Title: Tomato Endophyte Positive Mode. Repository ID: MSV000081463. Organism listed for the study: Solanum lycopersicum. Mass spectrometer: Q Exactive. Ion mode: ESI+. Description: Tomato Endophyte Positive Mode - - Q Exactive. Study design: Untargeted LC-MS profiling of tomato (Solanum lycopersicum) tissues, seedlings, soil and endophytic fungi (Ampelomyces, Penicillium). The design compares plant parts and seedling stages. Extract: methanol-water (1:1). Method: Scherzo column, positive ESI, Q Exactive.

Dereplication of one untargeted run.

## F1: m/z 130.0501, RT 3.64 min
70.0655 86
71.9296 38
72.9374 24
84.0446 999 C4H6NO+ (loss of CH2O2)
84.0809 72
90.9478 22
95.0493 24
97.0077 56
103.0543 556
107.9505 42
112.0757 23
125.9611 72
130.0500 129 precursor
Annotation?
Ion formula C5H8NO3+; adduct and structure open. Class: Carboxylic acids and derivatives. May be an in-source fragment. (p = 1.00)

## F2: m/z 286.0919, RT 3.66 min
70.0655 23
85.0286 33
96.0445 21
106.0289 151 C6H4NO+ (loss of C6H12O6)
109.0285 24
124.0395 999 C6H6NO2+ (loss of C6H10O5)
250.0711 55 C12H12NO5+ (loss of 2 H2O)
268.0818 36
286.0920 374 precursor
Identity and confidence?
Ion formula C12H16NO7+; adduct and structure open. Class: Pyridines and derivatives. (p = 1.00).
Possible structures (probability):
- Buchananine, O=C(OCC1OC(O)C(O)C(O)C1O)c1cccnc1 as [M+H]+ 0.25
- O=CC(O)C(O)C(O)C(O)COC(=O)c1ccncc1 as [M+H]+ 0.06
- O=CC(O)C(O)C(O)C(O)COC(=O)c1cccnc1 as [M+H]+ 0.05
- N-Glucosylnicotinate, O=C(O)c1ccc[n+](C2OC(CO)C(O)C(O)C2O)c1 as [M]+ 0.03
- none of these 0.61

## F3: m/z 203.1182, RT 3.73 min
85.0286 118
86.0966 61
117.0204 21
130.0101 62
131.0179 78
139.0153 30
140.0232 24
158.9968 67
159.0680 47
159.0808 25
160.0760 326 C10H10NO+ (loss of C2H5N)
171.0681 65
174.0916 618 C11H12NO+ (loss of CH3N)
174.9920 30
177.0072 71
184.0759 39
186.0916 999 C12H12NO+ (loss of NH3)
203.1183 43 precursor
Identity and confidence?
C12H15N2O+; most likely C12H14N2O as [M+H]+. No structure assigned. (p = 0.98).
Possible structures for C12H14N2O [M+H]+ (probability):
- Tetrahydroharmol, CC1NCCc2c1[nH]c1cc(O)ccc21 0.20
- 1-methyl-2,3,4,9-tetrahydro-1H-pyrido[3,4-b]indol-6-ol, CC1NCCc2c1[nH]c1ccc(O)cc21 0.19
- 1,2,3,4,5,6-hexahydroazepino[4,5-b]indol-8-ol, Oc1ccc2c3c([nH]c2c1)CCNCC3 0.03
- none of these 0.58

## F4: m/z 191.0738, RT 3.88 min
86.9901 999 C3H3OS+ (loss of C5H12O2)
87.0806 325 C5H11O+ (loss of C3H4O2S)
88.0217 34
105.0006 843 C3H5O2S+ (loss of C5H10O)
107.0856 40 C8H11+ (loss of H4O3S)
119.0527 148 C5H11OS+ (loss of C3H4O2)
135.0805 45
145.0648 31
146.0604 27
172.9533 77
173.1327 45
191.0704 82
Identity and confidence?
Tentative composition C8H15O3S+. (p = 0.54)

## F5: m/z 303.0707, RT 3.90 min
85.0286 47 C4H5O2+
95.0128 107 C5H3O2+
99.0441 93 C5H7O2+
111.0441 22
113.0234 21
123.0440 34
127.0391 999 C6H7O3+ (loss of C6H8O6)
135.0441 55 C8H7O2+ (loss of C4H8O7)
139.0392 20
141.0183 44 C6H5O4+ (loss of C6H10O5)
151.0392 55 C8H7O3+ (loss of C4H8O6)
155.0340 81 C7H7O4+ (loss of C5H8O5)
163.0393 27
169.0497 78 C8H9O4+ (loss of C4H6O5)
177.0395 21
177.0550 37
179.0340 21
181.0497 25
193.0496 26
195.0653 47 C10H11O4+ (loss of C2H4O5)
197.0447 42 C9H9O5+ (loss of C3H6O4)
209.0450 32
211.0603 27
223.0604 50 C11H11O5+ (loss of CH4O4)
239.0554 62 C11H11O6+ (loss of CH2O2 + H2O)
257.0658 88 C11H13O7+ (loss of CH2O2)
267.0499 29
285.0600 135 C12H13O8+ (loss of H2O)
303.0709 291 precursor
Annotation?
The ion is best explained as C12H15O9+.
